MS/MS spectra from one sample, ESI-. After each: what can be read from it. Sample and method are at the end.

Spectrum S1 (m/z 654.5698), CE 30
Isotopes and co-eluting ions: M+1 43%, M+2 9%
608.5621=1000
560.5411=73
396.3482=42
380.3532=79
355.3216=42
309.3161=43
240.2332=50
The ion is C39H76NO6-. It comes off at 742 s.
Peak assignments: m/z 240.2332 C15H30NO- | m/z 309.3161 C21H41O- | m/z 355.3216 C22H43O3- | m/z 380.3532 C24H46NO2- | m/z 396.3482 C24H46NO3- | m/z 560.5411 C37H70NO2- loss of C2H6O4 | m/z 608.5621 C38H74NO4- loss of CH2O2

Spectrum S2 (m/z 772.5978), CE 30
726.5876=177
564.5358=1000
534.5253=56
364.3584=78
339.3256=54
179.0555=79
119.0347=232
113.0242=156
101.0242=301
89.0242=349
The ion is C43H82NO10-. Class: Sphingolipids. It comes off at 692 s.
Peak assignments: m/z 89.0242 C3H5O3- | m/z 101.0242 C4H5O3- | m/z 113.0242 C5H5O3- | m/z 119.0347 C4H7O4- | m/z 179.0555 C6H11O6- | m/z 339.3256 C22H43O2- | m/z 364.3584 C24H46NO- | m/z 534.5253 C35H68NO2- | m/z 564.5358 C36H70NO3- | m/z 726.5876 C42H80NO8- loss of CH2O2

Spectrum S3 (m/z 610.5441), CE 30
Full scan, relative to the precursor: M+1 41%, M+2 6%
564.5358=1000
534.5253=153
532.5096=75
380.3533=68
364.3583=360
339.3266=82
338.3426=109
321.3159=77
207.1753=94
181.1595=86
The ion is C37H72NO5-. Class: Sphingolipids. It comes off at 735 s.
Peak assignments: m/z 181.1595 C12H21O- | m/z 207.1753 C14H23O- | m/z 321.3159 C22H41O- | m/z 338.3426 C22H44NO- | m/z 339.3266 C22H43O2- | m/z 364.3583 C24H46NO- | m/z 380.3533 C24H46NO2- | m/z 532.5096 C35H66NO2- loss of C2H6O3 | m/z 534.5253 C35H68NO2- loss of C2H4O3 | m/z 564.5358 C36H70NO3- loss of CH2O2

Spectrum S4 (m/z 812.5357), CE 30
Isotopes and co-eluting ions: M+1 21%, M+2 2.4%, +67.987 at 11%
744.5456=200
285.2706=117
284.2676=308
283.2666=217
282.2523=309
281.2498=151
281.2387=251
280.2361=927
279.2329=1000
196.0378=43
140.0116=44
No confident match or formula. It comes off at 696 s.

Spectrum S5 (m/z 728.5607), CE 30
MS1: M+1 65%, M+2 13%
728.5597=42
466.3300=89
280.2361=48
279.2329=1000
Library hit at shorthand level: PE O-36:2 | C41H80NO7P | [M-H]-. (ether phosphatidylethanolamine). It comes off at 732 s.
Peak assignments: m/z 279.2329 C18H31O2- | m/z 466.3300 C23H49NO6P- | m/z 728.5597 C41H79NO7P- (precursor)

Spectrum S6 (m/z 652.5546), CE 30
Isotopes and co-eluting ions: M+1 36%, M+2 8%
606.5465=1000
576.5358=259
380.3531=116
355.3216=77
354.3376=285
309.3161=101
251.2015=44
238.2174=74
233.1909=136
The ion is C39H74NO6-. It comes off at 725 s.
Peak assignments: m/z 233.1909 C16H25O- | m/z 238.2174 C15H28NO- | m/z 251.2015 C16H27O2- | m/z 309.3161 C21H41O- | m/z 354.3376 C22H44NO2- | m/z 355.3216 C22H43O3- | m/z 380.3531 C24H46NO2- | m/z 576.5358 C37H70NO3- loss of C2H4O3 | m/z 606.5465 C38H72NO4- loss of CH2O2

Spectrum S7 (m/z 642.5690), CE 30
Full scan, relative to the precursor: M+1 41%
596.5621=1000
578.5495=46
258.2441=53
The ion is C38H76NO6-. Class: Sphingolipids. It comes off at 741 s.
Peak assignments: m/z 258.2441 C15H32NO2- | m/z 578.5495 C37H72NO3- loss of CH2O2 + H2O | m/z 596.5621 C37H74NO4- loss of CH2O2

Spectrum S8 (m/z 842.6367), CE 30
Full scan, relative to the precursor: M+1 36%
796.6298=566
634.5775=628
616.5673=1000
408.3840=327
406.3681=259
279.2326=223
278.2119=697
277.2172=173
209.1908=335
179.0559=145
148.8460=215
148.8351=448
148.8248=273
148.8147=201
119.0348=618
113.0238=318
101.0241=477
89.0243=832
The ion is C47H88NO11-. It comes off at 737 s.
Peak assignments: m/z 89.0243 C3H5O3- | m/z 101.0241 C4H5O3- | m/z 113.0238 C5H5O3- | m/z 119.0348 C4H7O4- | m/z 179.0559 C6H11O6- | m/z 209.1908 C14H25O- | m/z 277.2172 C18H29O2- | m/z 278.2119 C17H28NO2- | m/z 279.2326 C18H31O2- | m/z 406.3681 C26H48NO2- | m/z 408.3840 C26H50NO2- | m/z 616.5673 C40H74NO3- | m/z 634.5775 C40H76NO4- | m/z 796.6298 C46H86NO9- loss of CH2O2

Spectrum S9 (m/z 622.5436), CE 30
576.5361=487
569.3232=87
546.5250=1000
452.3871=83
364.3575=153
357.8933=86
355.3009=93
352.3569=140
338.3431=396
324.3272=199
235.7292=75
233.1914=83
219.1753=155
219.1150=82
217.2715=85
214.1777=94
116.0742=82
The ion is C38H72NO5-. Class: Fatty Acyls. It comes off at 729 s.
Peak assignments: m/z 219.1753 C15H23O- | m/z 233.1914 C16H25O- | m/z 324.3272 C21H42NO- | m/z 338.3431 C22H44NO- | m/z 352.3569 C23H46NO- | m/z 364.3575 C24H46NO- | m/z 546.5250 C36H68NO2- loss of C2H4O3 | m/z 576.5361 C37H70NO3- loss of CH2O2

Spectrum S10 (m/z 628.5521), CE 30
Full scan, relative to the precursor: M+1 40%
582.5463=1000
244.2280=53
The ion is C37H74NO6-. Class: Sphingolipids. It comes off at 724 s.
Peak assignments: m/z 244.2280 C14H30NO2- | m/z 582.5463 C36H72NO4- loss of CH2O2

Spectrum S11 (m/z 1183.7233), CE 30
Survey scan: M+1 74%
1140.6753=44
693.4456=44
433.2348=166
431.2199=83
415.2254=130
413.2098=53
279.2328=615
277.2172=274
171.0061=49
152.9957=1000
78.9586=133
Unassigned. It comes off at 690 s.

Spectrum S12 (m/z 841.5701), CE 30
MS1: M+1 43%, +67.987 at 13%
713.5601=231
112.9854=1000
The ion is C43H83N2NaO10P-. This ion alone may not settle the call. It comes off at 692 s.
Peak assignments: m/z 112.9854 C2H2NaO4-

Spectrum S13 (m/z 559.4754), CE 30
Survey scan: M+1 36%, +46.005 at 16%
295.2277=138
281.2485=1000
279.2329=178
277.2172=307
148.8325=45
The ion is C36H63O4-. Class: Fatty Acyls. It comes off at 698 s.
Peak assignments: m/z 277.2172 C18H29O2- | m/z 279.2329 C18H31O2- | m/z 281.2485 C18H33O2- | m/z 295.2277 C18H31O3-

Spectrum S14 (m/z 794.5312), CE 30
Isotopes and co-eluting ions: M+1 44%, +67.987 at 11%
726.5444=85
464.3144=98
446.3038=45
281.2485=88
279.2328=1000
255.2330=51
Lipid PE O-36:3 (C41H78NO7P, [M-H+HCOONa]-); chains and positions are not fixed. This ion alone may not settle the call. It comes off at 717 s.
Peak assignments: m/z 255.2330 C16H31O2- | m/z 279.2328 C18H31O2- | m/z 281.2485 C18H33O2-

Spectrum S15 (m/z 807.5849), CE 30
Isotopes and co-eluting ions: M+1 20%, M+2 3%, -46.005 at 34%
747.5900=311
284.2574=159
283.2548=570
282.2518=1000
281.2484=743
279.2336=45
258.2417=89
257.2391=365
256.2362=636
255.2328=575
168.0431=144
Not annotated. It comes off at 708 s.

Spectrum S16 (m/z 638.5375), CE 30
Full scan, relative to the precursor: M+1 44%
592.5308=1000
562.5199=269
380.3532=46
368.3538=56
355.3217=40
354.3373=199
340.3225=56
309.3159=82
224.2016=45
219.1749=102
The ion is C38H72NO6-. It comes off at 710 s.
Peak assignments: m/z 219.1749 C15H23O- | m/z 224.2016 C14H26NO- | m/z 309.3159 C21H41O- | m/z 340.3225 C21H42NO2- | m/z 354.3373 C22H44NO2- | m/z 355.3217 C22H43O3- | m/z 368.3538 C23H46NO2- | m/z 380.3532 C24H46NO2- | m/z 562.5199 C36H68NO3- loss of C2H4O3 | m/z 592.5308 C37H70NO4- loss of CH2O2

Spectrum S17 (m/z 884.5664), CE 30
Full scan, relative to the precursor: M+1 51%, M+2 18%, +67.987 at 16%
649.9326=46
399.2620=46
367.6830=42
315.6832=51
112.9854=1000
The ion is C45H84NNaO12P-. This ion alone may not settle the call. It comes off at 701 s.
Peak assignments: m/z 112.9854 C2H2NaO4-

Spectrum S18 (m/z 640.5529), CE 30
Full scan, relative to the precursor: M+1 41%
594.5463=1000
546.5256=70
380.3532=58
The ion is C38H74NO6-. It comes off at 727 s.
Peak assignments: m/z 380.3532 C24H46NO2- | m/z 546.5256 C36H68NO2- loss of C2H6O4 | m/z 594.5463 C37H72NO4- loss of CH2O2

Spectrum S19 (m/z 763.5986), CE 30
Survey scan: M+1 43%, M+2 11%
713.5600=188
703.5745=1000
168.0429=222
Fragments are those of a sphingomyelin. Mass fits SM 35:0;O2, C40H83N2O6P, as [M+HCOO]-. It comes off at 706 s.
Peak assignments: m/z 168.0429 C4H11NO4P- | m/z 703.5745 C39H80N2O6P- loss of C2H4O2 | m/z 713.5600 C40H78N2O6P- loss of CH6O2

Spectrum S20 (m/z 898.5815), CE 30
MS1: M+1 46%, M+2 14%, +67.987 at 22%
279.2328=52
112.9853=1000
The ion is C46H86NNaO12P-. This ion alone may not settle the call. It comes off at 728 s.
Peak assignments: m/z 112.9853 C2H2NaO4- | m/z 279.2328 C18H31O2-

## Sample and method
Source: Helicoverpa armigera
Mass spectrometer: Thermo Fusion Tribrid Orbitrap
Study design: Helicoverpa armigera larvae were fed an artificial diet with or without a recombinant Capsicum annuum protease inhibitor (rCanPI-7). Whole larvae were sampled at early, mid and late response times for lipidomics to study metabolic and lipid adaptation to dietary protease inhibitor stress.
Material: whole larvae
Method: negative mode
Time: early response (0.5-6 h)
Medium: artificial diet
Treatment: artificial diet (control)
Data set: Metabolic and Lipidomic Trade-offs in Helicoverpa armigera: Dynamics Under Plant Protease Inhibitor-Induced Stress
